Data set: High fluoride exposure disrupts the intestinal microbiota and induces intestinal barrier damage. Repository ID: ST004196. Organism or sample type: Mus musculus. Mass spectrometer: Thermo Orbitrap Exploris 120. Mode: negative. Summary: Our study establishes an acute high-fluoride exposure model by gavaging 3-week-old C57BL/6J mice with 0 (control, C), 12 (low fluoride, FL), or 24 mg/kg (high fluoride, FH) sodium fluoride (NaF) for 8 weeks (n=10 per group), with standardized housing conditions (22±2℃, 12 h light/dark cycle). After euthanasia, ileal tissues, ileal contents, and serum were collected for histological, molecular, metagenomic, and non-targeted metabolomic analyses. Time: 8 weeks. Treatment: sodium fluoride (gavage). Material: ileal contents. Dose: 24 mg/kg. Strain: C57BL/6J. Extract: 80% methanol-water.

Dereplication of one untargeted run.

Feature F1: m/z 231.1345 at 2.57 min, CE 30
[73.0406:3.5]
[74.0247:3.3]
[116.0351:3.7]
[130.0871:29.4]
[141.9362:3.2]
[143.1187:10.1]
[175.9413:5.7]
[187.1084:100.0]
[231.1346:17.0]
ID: Ion C10H19N2O4-, likely [M-H]- of C10H20N2O4; structure open. Estimated probability 0.97.
Fragment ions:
  231.1346 = C10H19N2O4- (precursor)
  187.1084 = C8H15N2O3- (loss of C2H4O)
  143.1187 = C7H15N2O- (loss of C3H4O3)
  130.0871 = C6H12NO2-
Structure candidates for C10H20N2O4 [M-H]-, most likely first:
  Threonylleucine, CC(C)CC(NC(=O)C(N)C(C)O)C(=O)O, p=30%
  Thr-Ile, CCC(C)C(NC(=O)C(N)C(C)O)C(=O)O, p=20%
  not listed, p=50%

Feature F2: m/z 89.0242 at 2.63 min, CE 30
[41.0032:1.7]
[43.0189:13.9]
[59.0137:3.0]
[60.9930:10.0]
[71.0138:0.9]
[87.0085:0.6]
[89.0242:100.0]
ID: The ion is C3H5O3-. May be an in-source fragment. Estimated probability 1.00.
Fragment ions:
  89.0242 = C3H5O3- (precursor)
  71.0138 = C3H3O2- (loss of H2O)
  60.9930 = CHO3- (loss of C2H4)
  59.0137 = C2H3O2- (loss of CH2O)
  43.0189 = C2H3O- (loss of CH2O2)
  41.0032 = C2HO- (loss of CH4O2)

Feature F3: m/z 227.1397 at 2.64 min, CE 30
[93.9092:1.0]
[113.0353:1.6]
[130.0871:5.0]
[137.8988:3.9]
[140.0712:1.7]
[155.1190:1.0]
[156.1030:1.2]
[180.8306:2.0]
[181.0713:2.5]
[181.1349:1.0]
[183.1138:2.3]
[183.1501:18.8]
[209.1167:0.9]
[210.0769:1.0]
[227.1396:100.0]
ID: The ion is C11H19N2O3-. Class: Carboxylic acids and derivatives. Estimated probability 1.00.
Fragment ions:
  227.1396 = C11H19N2O3- (precursor)
  183.1501 = C10H19N2O- (loss of CO2)
  183.1138 = C9H15N2O2- (loss of C2H4O)
  181.1349 = C10H17N2O- (loss of CH2O2)
  156.1030 = C8H14NO2- (loss of C3H5NO)
  155.1190 = C8H15N2O- (loss of C3H4O2)
  140.0712 = C7H10NO2- (loss of C4H9NO)
  130.0871 = C6H12NO2- (loss of C5H7NO)
  113.0353 = C4H5N2O2-

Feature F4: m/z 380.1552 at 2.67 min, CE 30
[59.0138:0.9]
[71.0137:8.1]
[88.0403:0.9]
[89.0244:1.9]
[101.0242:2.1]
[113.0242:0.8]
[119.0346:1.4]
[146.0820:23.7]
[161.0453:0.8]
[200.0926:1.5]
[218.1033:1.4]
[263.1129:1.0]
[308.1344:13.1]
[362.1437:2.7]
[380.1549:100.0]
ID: The ion is C15H26NO10-. Estimated probability 1.00.
Fragment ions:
  380.1549 = C15H26NO10- (precursor)
  308.1344 = C12H22NO8- (loss of C3H4O2)
  263.1129 = C11H19O7-
  218.1033 = C9H16NO5-
  200.0926 = C9H14NO4-
  146.0820 = C6H12NO3-
  119.0346 = C4H7O4-
  101.0242 = C4H5O3-
  89.0244 = C3H5O3-
  71.0137 = C3H3O2-

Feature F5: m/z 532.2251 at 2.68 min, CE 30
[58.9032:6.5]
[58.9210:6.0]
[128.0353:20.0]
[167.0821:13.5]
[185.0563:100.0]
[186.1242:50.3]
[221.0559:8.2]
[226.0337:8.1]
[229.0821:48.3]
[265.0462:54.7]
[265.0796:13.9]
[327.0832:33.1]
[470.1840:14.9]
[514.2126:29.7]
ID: Ion C21H34N5O11-, likely [M-H]- of C21H35N5O11; structure open. Estimated probability 0.99.
Fragment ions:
  327.0832 = C13H15N2O8-
  265.0462 = C11H9N2O6-
  229.0821 = C9H13N2O5-
  221.0559 = C10H9N2O4-
  186.1242 = C8H16N3O2-
  185.0563 = C7H9N2O4-
  167.0821 = C8H11N2O2-
  128.0353 = C5H6NO3-

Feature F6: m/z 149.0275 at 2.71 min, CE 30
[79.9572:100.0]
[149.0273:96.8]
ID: Ion C5H9O3S-, likely [M-H]- of C5H10O3S; structure open. Class: Organic sulfonic acids and derivatives. Estimated probability 0.99.
Structure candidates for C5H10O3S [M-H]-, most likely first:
  pent-2-ene-1-sulfonic acid, CCC=CCS(=O)(=O)O, p=9%
  2-methylbut-2-ene-1-sulfonic acid, CC=C(C)CS(=O)(=O)O, p=6%
  3-methylbut-2-ene-1-sulfonic acid, CC(C)=CCS(=O)(=O)O, p=4%
  not listed, p=81%

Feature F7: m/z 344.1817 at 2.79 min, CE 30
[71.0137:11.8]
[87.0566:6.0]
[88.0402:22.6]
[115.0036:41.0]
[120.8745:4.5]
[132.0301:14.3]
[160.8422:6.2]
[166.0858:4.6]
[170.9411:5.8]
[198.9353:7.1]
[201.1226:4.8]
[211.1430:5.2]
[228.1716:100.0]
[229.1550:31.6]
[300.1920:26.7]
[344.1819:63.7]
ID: The ion is C15H26N3O6-. Estimated probability 1.00.
Fragment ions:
  344.1819 = C15H26N3O6- (precursor)
  300.1920 = C14H26N3O4- (loss of CO2)
  229.1550 = C11H21N2O3-
  228.1716 = C11H22N3O2-
  132.0301 = C4H6NO4-
  115.0036 = C4H3O4-
  88.0402 = C3H6NO2-
  87.0566 = C3H7N2O-
  71.0137 = C3H3O2-

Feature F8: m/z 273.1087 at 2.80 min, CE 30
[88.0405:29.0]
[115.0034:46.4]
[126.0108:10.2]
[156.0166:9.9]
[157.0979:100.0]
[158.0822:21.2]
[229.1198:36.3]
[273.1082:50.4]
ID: The ion is C11H17N2O6-. Estimated probability 1.00.
Fragment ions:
  273.1082 = C11H17N2O6- (precursor)
  229.1198 = C10H17N2O4- (loss of CO2)
  158.0822 = C7H12NO3-
  157.0979 = C7H13N2O2-
  115.0034 = C4H3O4-
  88.0405 = C3H6NO2-

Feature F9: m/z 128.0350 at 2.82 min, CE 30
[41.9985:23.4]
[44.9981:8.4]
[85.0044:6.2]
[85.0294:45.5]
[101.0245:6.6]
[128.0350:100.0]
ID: The ion is C5H6NO3-. Estimated probability 1.00.
Fragment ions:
  128.0350 = C5H6NO3- (precursor)
  101.0245 = C4H5O3- (loss of HCN)
  85.0294 = C4H5O2- (loss of HNCO)
  44.9981 = CHO2- (loss of C4H5NO)
  41.9985 = CNO- (loss of C4H6O2)

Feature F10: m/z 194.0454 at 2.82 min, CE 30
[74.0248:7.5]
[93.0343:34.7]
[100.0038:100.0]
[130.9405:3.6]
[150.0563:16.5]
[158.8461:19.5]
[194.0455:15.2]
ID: The ion is C9H8NO4-. Class: Carboxylic acids and derivatives. Estimated probability 1.00.
Fragment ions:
  194.0455 = C9H8NO4- (precursor)
  150.0563 = C8H8NO2- (loss of CO2)
  100.0038 = C3H2NO3- (loss of C6H6O)
  93.0343 = C6H5O-
  74.0248 = C2H4NO2-

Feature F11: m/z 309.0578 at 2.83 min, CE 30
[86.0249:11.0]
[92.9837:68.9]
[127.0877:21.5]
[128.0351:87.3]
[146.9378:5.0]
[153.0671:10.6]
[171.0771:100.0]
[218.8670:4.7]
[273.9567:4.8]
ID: Ion C10H17N2O5S2-, likely [M-H]- of C10H18N2O5S2; structure open. Estimated probability 0.96.
Fragment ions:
  171.0771 = C7H11N2O3-
  153.0671 = C7H9N2O2-
  128.0351 = C5H6NO3-
  127.0877 = C6H11N2O-
  86.0249 = C3H4NO2-
Structure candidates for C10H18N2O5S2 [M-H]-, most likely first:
  CSCSCC(NC(=O)CCC(N)C(=O)O)C(=O)O (in silico), p=16%
  CCSSCC(NC(=O)CCC(N)C(=O)O)C(=O)O (in silico), p=4%
  not listed, p=80%

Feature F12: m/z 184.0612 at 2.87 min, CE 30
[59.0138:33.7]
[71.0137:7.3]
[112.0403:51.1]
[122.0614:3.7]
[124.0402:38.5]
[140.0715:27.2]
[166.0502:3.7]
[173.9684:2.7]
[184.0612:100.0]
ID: The ion is C8H10NO4-. Estimated probability 1.00.
Fragment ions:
  184.0612 = C8H10NO4- (precursor)
  166.0502 = C8H8NO3- (loss of H2O)
  140.0715 = C7H10NO2- (loss of CO2)
  124.0402 = C6H6NO2- (loss of C2H4O2)
  122.0614 = C7H8NO- (loss of CH2O3)
  112.0403 = C5H6NO2- (loss of C3H4O2)
  71.0137 = C3H3O2-
  59.0138 = C2H3O2-

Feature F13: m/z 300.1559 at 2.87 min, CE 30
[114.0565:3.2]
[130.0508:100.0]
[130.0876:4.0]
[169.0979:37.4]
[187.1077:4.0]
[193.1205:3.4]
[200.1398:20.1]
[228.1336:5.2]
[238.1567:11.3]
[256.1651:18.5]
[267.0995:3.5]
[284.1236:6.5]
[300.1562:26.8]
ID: The ion is C13H22N3O5-. Class: Carboxylic acids and derivatives. Estimated probability 1.00.
Fragment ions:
  300.1562 = C13H22N3O5- (precursor)
  284.1236 = C12H18N3O5- (loss of CH4)
  200.1398 = C9H18N3O2-
  169.0979 = C8H13N2O2-
  130.0876 = C6H12NO2-
  130.0508 = C5H8NO3-

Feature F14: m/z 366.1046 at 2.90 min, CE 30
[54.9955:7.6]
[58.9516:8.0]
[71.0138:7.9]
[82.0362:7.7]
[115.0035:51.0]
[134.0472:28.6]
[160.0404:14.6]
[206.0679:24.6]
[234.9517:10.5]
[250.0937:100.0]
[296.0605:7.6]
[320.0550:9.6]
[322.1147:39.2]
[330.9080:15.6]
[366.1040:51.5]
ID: Ion C14H16N5O7-, likely [M-H]- of C14H17N5O7; structure open. Class: Purine nucleosides. Estimated probability 0.95.
Fragment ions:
  366.1040 = C14H16N5O7- (precursor)
  322.1147 = C13H16N5O5- (loss of CO2)
  206.0679 = C8H8N5O2-
  160.0404 = C9H6NO2-
  134.0472 = C5H4N5-
  115.0035 = C4H3O4-
  71.0138 = C3H3O2-
Structure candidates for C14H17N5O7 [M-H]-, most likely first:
  O=C(O)CC(Nc1ncnc2c1ncn2C1CC(O)C(CO)O1)C(=O)O (in silico), p=22%
  not listed, p=78%

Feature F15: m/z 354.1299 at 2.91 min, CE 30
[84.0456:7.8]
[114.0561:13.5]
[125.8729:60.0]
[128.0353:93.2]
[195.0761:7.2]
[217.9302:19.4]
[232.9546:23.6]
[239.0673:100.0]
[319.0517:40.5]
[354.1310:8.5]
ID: Ion C15H20N3O7-, likely [M-H]- of C15H21N3O7; structure open. Class: Polypeptides. Estimated probability 0.95.
Fragment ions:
  354.1310 = C15H20N3O7- (precursor)
  239.0673 = C10H11N2O5-
  195.0761 = C9H11N2O3-
  128.0353 = C5H6NO3-
  114.0561 = C5H8NO2-
  84.0456 = C4H6NO-
Structure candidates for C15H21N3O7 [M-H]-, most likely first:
  O=C(O)CCC(NC(=O)C1CCC(=O)N1)C(=O)N1CCCC1C(=O)O (in silico), p=17%
  not listed, p=83%

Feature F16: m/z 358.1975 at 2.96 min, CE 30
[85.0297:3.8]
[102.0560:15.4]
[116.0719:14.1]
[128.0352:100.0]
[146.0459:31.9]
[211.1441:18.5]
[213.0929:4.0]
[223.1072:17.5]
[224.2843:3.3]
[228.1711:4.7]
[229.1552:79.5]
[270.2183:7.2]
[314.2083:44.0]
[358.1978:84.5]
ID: The ion is C16H28N3O6-. Estimated probability 1.00.
Fragment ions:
  358.1978 = C16H28N3O6- (precursor)
  314.2083 = C15H28N3O4- (loss of CO2)
  270.2183 = C14H28N3O2- (loss of C2O4)
  229.1552 = C11H21N2O3-
  228.1711 = C11H22N3O2-
  211.1441 = C11H19N2O2-
  146.0459 = C5H8NO4-
  128.0352 = C5H6NO3-
  116.0719 = C5H10NO2-
  102.0560 = C4H8NO2-

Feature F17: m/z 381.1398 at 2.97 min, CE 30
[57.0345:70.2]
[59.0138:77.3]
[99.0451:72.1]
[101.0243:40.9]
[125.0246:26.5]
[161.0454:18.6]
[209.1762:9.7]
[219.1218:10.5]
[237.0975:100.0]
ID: The ion is C15H25O11-. Class: Saccharolipids. Estimated probability 1.00.
Fragment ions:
  237.0975 = C9H17O7-
  161.0454 = C6H9O5-
  125.0246 = C6H5O3-
  101.0243 = C4H5O3-
  99.0451 = C5H7O2-
  59.0138 = C2H3O2-
  57.0345 = C3H5O-

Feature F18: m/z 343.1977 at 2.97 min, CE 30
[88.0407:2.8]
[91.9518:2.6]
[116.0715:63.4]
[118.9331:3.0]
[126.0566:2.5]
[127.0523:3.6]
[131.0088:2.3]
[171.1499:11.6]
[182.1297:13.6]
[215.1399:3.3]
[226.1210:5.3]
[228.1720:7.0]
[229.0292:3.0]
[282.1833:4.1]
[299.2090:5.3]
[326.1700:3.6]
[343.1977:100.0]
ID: Ion C15H27N4O5-, likely [M-H]- of C15H28N4O5; structure open. Estimated probability 0.87.
Fragment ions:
  343.1977 = C15H27N4O5- (precursor)
  299.2090 = C14H27N4O3- (loss of CO2)
  228.1720 = C11H22N3O2-
  215.1399 = C10H19N2O3-
  182.1297 = C9H16N3O-
  171.1499 = C9H19N2O-
  116.0715 = C5H10NO2-
  88.0407 = C3H6NO2-
Structure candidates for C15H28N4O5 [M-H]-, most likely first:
  Gln-Val-Val, CC(C)C(NC(=O)C(NC(=O)C(N)CCC(N)=O)C(C)C)C(=O)O, p=13%
  CC(N)C(=O)NCC(=O)NC(C(=O)NC(C(=O)O)C(C)C)C(C)C (in silico), p=3%
  not listed, p=84%

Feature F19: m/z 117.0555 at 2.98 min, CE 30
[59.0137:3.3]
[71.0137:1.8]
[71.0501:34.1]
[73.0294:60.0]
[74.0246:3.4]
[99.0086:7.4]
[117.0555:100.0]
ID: The ion is C5H9O3-. Estimated probability 1.00.
Fragment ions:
  117.0555 = C5H9O3- (precursor)
  73.0294 = C3H5O2- (loss of C2H4O)
  71.0501 = C4H7O- (loss of CH2O2)
  59.0137 = C2H3O2- (loss of C3H6O)

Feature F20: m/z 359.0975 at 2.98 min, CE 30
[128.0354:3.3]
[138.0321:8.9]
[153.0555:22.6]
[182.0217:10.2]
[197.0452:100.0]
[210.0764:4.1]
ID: Ion C15H19O10-, likely [M-H]- of C15H20O10; structure open. Estimated probability 0.99.
Fragment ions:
  197.0452 = C9H9O5-
  182.0217 = C8H6O5-•
  153.0555 = C8H9O3-
Structure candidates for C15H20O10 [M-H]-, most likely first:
  Glucosyringic acid, COc1cc(C(=O)O)cc(OC)c1OC1OC(CO)C(O)C(O)C1O, p=19%
  not listed, p=81%

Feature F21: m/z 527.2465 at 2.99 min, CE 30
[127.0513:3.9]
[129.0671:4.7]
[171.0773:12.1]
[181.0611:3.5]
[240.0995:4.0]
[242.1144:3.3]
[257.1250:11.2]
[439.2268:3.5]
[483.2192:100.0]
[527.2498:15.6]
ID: Ion C22H35N6O9-, likely [M-H]- of C22H36N6O9; structure open. Class: Polypeptides. Estimated probability 0.98.
Fragment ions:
  527.2498 = C22H35N6O9- (precursor)
  483.2192 = C20H31N6O8- (loss of C2H4O)
  257.1250 = C10H17N4O4-
  171.0773 = C7H11N2O3-
  129.0671 = C5H9N2O2-

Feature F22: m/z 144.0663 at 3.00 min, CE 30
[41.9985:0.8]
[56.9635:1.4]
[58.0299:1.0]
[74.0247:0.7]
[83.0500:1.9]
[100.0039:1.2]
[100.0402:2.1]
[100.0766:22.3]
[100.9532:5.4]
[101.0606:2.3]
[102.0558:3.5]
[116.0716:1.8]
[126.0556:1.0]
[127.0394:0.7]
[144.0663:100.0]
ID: Ion C6H10NO3-, likely [M-H]- of C6H11NO3; structure open. Estimated probability 0.96.
Fragment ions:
  144.0663 = C6H10NO3- (precursor)
  126.0556 = C6H8NO2- (loss of H2O)
  116.0716 = C5H10NO2- (loss of CO)
  102.0558 = C4H8NO2- (loss of C2H2O)
  101.0606 = C5H9O2- (loss of HNCO)
  100.0766 = C5H10NO- (loss of CO2)
  100.0402 = C4H6NO2- (loss of C2H4O)
  100.0039 = C3H2NO3- (loss of C3H8)
  83.0500 = C5H7O- (loss of CH3NO2)
  58.0299 = C2H4NO- (loss of C4H6O2)
